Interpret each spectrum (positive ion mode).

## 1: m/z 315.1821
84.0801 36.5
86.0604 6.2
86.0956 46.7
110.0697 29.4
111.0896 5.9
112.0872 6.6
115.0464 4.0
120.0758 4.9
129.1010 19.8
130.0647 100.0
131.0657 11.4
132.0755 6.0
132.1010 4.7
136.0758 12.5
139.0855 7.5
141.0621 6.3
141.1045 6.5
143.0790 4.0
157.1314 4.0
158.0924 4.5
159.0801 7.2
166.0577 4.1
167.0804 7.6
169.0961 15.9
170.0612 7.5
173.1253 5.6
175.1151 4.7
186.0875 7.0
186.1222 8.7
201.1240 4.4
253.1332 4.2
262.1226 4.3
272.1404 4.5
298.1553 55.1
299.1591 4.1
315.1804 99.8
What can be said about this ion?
Ion C17H23N4O2+, likely [M+H]+ of C17H22N4O2; structure open. It comes off at 0.7 min.
Peak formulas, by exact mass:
84.0801 = C5H10N+
86.0604 = C4H8NO+
86.0956 = C5H12N+
112.0872 = C5H10N3+
130.0647 = C9H8N+
132.0755 = C4H10N3O2+
132.1010 = C6H14NO2+
136.0758 = C8H10NO+
139.0855 = C7H11N2O+
158.0924 = C6H12N3O2+
159.0801 = C11H11O+
167.0804 = C8H11N2O2+
169.0961 = C8H13N2O2+
186.1222 = C8H16N3O2+
253.1332 = C16H17N2O+ loss of CH6N2O
272.1404 = C15H18N3O2+ loss of C2H5N
298.1553 = C17H20N3O2+ loss of NH3
315.1804 = C17H23N4O2+ precursor

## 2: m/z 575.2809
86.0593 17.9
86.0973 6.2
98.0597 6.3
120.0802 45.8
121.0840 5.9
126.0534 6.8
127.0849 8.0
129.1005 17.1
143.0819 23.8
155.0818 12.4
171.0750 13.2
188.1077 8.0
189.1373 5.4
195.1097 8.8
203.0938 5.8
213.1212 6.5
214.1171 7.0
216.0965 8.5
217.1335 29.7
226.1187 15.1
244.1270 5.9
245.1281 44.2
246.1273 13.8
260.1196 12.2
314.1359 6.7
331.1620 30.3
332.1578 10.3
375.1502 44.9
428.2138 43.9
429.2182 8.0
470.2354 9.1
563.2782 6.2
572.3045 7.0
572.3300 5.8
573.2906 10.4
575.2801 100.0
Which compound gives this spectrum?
Ion C27H39N6O8+, likely [M+H]+ of C27H38N6O8; structure open. Likely class: Polypeptides. It comes off at 1.7 min.
Peak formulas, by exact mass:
86.0593 = C4H8NO+
86.0973 = C5H12N+
98.0597 = C5H8NO+
143.0819 = C6H11N2O2+
155.0818 = C7H11N2O2+
171.0750 = C7H11N2O3+
188.1077 = C12H14NO+
189.1373 = C12H17N2+
203.0938 = C12H13NO2+•
214.1171 = C9H16N3O3+
216.0965 = C8H14N3O4+
217.1335 = C13H17N2O+
226.1187 = C10H16N3O3+
245.1281 = C14H17N2O2+
246.1273 = C18H16N+
260.1196 = C5H18N5O7+
375.1502 = C14H23N4O8+
575.2801 = C27H39N6O8+ precursor

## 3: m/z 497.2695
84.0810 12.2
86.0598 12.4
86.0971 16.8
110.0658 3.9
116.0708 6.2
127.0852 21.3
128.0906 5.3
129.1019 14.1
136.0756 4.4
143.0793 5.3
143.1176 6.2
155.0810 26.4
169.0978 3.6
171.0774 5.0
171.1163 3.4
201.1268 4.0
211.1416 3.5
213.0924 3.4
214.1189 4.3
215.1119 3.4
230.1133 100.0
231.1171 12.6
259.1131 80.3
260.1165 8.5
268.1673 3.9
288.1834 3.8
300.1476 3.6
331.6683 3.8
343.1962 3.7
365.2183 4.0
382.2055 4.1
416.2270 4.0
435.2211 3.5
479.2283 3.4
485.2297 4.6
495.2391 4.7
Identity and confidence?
Ion C22H37N6O7+, likely [M+H]+ of C22H36N6O7; structure open. Likely class: Polypeptides. It comes off at 1.9 min.
Possible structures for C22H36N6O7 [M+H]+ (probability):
CCC(C)C(NC(=O)C1CCCN1C(=O)CN)C(=O)N1CCCC1C(=O)NC(CC(N)=O)C(=O)O (0.22)
CCC(C)C(NC(=O)CNC(=O)C1CCCN1)C(=O)N1CCCC1C(=O)NC(CC(N)=O)C(=O)O (in silico) (0.04)
CC(C)CC(NC(=O)C1CCCN1C(=O)CN)C(=O)N1CCCC1C(=O)NC(CC(N)=O)C(=O)O (in silico) (0.03)
other (0.71)
Peak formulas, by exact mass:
84.0810 = C5H10N+
86.0598 = C4H8NO+
86.0971 = C5H12N+
116.0708 = C5H10NO2+
136.0756 = C8H10NO+
143.1176 = C7H15N2O+
155.0810 = C7H11N2O2+
214.1189 = C9H16N3O3+
230.1133 = C9H16N3O4+
259.1131 = C8H15N6O4+
365.2183 = C18H29N4O4+
382.2055 = C17H28N5O5+

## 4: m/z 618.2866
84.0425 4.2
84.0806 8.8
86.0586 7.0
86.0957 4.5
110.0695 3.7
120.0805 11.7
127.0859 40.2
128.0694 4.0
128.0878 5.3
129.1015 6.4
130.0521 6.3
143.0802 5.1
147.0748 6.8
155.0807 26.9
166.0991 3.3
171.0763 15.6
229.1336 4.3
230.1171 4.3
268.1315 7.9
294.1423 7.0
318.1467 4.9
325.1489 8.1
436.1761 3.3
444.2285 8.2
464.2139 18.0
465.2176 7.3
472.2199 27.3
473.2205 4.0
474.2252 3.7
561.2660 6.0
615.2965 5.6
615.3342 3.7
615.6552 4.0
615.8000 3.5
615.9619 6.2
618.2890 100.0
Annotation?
Ion C28H40N7O9+, likely [M+H]+ of C28H39N7O9; structure open. Likely class: Polypeptides. It comes off at 1.9 min.
Possible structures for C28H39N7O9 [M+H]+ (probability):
NCC(=O)N1CCCC1C(=O)N1CC(O)CC1C(=O)NCC(=O)NC(Cc1ccccc1)C(=O)NC(CCC(N)=O)C(=O)O (in silico) (0.15)
other (0.85)
Peak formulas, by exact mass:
84.0806 = C5H10N+
86.0957 = C5H12N+
127.0859 = C6H11N2O+
128.0694 = C6H10NO2+
130.0521 = C8H6N2+•
143.0802 = C6H11N2O2+
155.0807 = C7H11N2O2+
171.0763 = C7H11N2O3+
229.1336 = C14H17N2O+
230.1171 = C14H16NO2+
472.2199 = C23H30N5O6+
561.2660 = C26H37N6O8+ loss of C2H3NO
618.2890 = C28H40N7O9+ precursor

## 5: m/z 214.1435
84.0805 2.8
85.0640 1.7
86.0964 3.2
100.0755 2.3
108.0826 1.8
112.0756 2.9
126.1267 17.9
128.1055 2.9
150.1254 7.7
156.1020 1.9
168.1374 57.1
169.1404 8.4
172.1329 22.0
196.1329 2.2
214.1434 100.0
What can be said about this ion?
Ion C11H20NO3+, likely [M+H]+ of C11H19NO3; structure open. Likely class: Carboxylic acids and derivatives. It comes off at 3.0 min.
Possible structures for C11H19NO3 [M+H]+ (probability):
4-methyl-2-[[(Z)-4-oxopent-2-en-2-yl]amino]pentanoic acid, CC(=O)C=C(C)NC(CC(C)C)C(=O)O (0.30)
CCC(C)C(NC(C)=CC(C)=O)C(=O)O (in silico) (0.03)
other (0.67)
Peak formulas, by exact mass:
84.0805 = C5H10N+
86.0964 = C5H12N+
112.0756 = C6H10NO+
126.1267 = C8H16N+ loss of C3H4O3
128.1055 = C7H14NO+ loss of C4H6O2
168.1374 = C10H18NO+ loss of CH2O2
172.1329 = C9H18NO2+ loss of C2H2O
214.1434 = C11H20NO3+ precursor

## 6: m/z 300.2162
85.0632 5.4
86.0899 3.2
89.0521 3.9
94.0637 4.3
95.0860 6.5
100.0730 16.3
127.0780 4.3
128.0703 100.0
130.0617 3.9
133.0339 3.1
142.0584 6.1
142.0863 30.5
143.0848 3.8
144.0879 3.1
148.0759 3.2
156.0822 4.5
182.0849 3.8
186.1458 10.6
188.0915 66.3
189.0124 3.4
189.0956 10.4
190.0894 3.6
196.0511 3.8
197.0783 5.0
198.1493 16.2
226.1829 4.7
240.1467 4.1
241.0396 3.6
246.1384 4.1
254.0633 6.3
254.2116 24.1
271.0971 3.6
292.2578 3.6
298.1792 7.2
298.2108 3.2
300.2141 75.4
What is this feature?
Ion C16H30NO4+, likely [M+H]+ of C16H29NO4; structure open. Likely class: Carboxylic acids and derivatives. It comes off at 3.1 min.
Possible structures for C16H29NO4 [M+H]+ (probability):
4-(2-ethylhexoxy)-4-oxo-2-pyrrolidin-1-ylbutanoic acid, CCCCC(CC)COC(=O)CC(C(=O)O)N1CCCC1 (0.22)
CCCCC(CC)COC(=O)CCN1CCCC1C(=O)O (in silico) (0.08)
other (0.70)
Peak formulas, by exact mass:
94.0637 = C6H8N+
95.0860 = C7H11+
128.0703 = C6H10NO2+
142.0863 = C7H12NO2+
188.0915 = C8H14NO4+
198.1493 = C11H20NO2+
254.2116 = C15H28NO2+ loss of CH2O2

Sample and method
Source given for the study: Homo sapiens
Acquired on: maXis
This injection: method: C18 reverse phase, positive ESI, maXis Impact HD; medium: reinforced clostridial medium; material: culture supernatant; setting: aerobic; extract: SPE, 100% methanol elution
Dataset: HMP cultures full set
Repository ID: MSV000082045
